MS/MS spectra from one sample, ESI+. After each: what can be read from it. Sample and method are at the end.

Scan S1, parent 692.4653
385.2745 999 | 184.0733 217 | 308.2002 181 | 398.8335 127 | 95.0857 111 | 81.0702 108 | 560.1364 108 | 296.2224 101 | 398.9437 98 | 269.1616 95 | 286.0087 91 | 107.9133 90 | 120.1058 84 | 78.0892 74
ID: The ion is C39H67NO7P+. Likely class: Glycerophospholipids. Confidence 0.97.
Peak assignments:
385.2745 C25H37O3+
308.2002 C21H26NO+
296.2224 C17H30NO3+
184.0733 C5H15NO4P+
95.0857 C7H11+
81.0702 C6H9+

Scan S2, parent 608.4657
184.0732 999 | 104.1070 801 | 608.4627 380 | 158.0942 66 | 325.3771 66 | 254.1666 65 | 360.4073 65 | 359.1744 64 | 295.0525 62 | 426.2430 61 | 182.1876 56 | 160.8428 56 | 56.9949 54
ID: Lipid: LPC 24:0 (C32H66NO7P, [M+H]+).
Peak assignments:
608.4627 C32H67NO7P+ (precursor)
184.0732 C5H15NO4P+
104.1070 C5H14NO+

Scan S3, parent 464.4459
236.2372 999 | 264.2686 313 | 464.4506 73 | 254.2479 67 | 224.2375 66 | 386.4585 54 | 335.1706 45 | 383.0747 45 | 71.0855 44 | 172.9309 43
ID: Cer 30:1;O2, C30H59NO3, [M+H-H2O]+; ceramide by its class-specific fragments.
Peak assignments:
464.4506 C30H58NO2+ (precursor)
264.2686 C18H34N+
254.2479 C16H32NO+
236.2372 C16H30N+
224.2375 C15H30N+
71.0855 C5H11+

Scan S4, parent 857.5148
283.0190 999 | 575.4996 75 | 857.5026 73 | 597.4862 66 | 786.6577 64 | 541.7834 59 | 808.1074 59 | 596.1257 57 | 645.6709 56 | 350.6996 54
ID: Ion C43H79NaO13P+, likely [M+Na]+ of C43H79O13P; structure open. Likely class: Glycerophospholipids. Confidence 0.94.
Peak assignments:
575.4996 C35H68NaO4+
283.0190 C6H13NaO9P+

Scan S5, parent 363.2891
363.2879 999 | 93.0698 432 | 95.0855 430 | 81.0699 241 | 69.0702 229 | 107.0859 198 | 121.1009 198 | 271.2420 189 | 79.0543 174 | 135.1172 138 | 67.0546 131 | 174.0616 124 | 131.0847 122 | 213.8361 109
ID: Best ion formula, uncertain: C23H39O3+. Confidence 0.66.
Peak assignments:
363.2879 C23H39O3+ (precursor)
271.2420 C20H31+ (C3H8O3 lost)
135.1172 C10H15+
131.0847 C10H11+
121.1009 C9H13+
107.0859 C8H11+
95.0855 C7H11+
93.0698 C7H9+
81.0699 C6H9+
79.0543 C6H7+
69.0702 C5H9+
67.0546 C5H7+

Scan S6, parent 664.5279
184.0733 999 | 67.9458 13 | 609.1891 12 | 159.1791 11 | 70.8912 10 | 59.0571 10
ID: ether phosphatidylcholine; PC O-28:0; C36H74NO7P; [M+H]+.
Peak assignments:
184.0733 C5H15NO4P+

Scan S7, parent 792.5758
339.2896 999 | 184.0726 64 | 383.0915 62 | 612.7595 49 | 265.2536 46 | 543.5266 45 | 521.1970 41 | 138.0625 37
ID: Best ion formula, uncertain: C42H83NO10P+.
Peak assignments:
339.2896 C21H39O3+
265.2536 C18H33O+
184.0726 C5H15NO4P+

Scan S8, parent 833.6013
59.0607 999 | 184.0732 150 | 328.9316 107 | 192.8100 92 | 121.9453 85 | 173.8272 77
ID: The ion is C44H86N2O10P+. Another ion of the same compound would help confirm this. Confidence 0.92.
Peak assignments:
184.0732 C5H15NO4P+
59.0607 C2H7N2+

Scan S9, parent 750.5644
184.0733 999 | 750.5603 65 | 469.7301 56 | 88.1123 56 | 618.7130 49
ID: The ion is C40H81NO9P+. Likely class: Glycerophospholipids. Confidence 0.91.
Peak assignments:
750.5603 C40H81NO9P+ (precursor)
184.0733 C5H15NO4P+
88.1123 C5H14N+
Chance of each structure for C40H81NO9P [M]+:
CCCCCCCCCCCCCCCC(=O)OC(C(=O)CCCCCCCCCCCCCCC)C(COP(=O)(O)OCC[N+](C)(C)C)OO, p=0.14
not listed, p=0.86

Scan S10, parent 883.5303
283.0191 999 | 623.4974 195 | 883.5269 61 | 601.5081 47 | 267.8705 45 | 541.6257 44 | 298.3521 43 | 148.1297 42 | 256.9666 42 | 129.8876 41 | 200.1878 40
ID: [M+Na]+ of PI 36:3, C45H81O13P. Another ion of the same compound would help confirm this. Confidence 0.93.
Peak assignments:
883.5269 C45H81NaO13P+ (precursor)
283.0191 C6H13NaO9P+
256.9666 C3H7NaO10P+

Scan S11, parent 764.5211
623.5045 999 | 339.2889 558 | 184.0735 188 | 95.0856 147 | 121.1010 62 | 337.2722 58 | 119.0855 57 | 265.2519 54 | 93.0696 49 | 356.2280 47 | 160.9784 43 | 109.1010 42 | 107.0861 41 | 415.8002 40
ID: The ion is C43H75NO8P+. Likely class: Glycerophospholipids. Confidence 1.00.
Peak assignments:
623.5045 C41H67O4+
339.2889 C21H39O3+
265.2519 C18H33O+
184.0735 C5H15NO4P+
121.1010 C9H13+
119.0855 C9H11+
109.1010 C8H13+
107.0861 C8H11+
95.0856 C7H11+
93.0696 C7H9+

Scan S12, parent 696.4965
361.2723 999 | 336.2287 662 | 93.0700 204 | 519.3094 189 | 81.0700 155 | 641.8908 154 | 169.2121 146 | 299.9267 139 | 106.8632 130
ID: The ion is C39H71NO7P+. Likely class: Glycerophospholipids. Confidence 0.95.
Peak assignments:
361.2723 C23H37O3+
336.2287 C16H35NO4P+
93.0700 C7H9+
81.0700 C6H9+

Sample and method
Sample origin: Homo sapiens
Instrument: Thermo Q Exactive Orbitrap
Preparation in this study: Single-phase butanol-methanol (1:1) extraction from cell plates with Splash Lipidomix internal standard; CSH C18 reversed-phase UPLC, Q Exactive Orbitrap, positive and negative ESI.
Strain: LNCaP AI
Method: positive polarity, reversed-phase C18
Extract: butanol-methanol (1:1)
Material: LNCaP AI cells
Run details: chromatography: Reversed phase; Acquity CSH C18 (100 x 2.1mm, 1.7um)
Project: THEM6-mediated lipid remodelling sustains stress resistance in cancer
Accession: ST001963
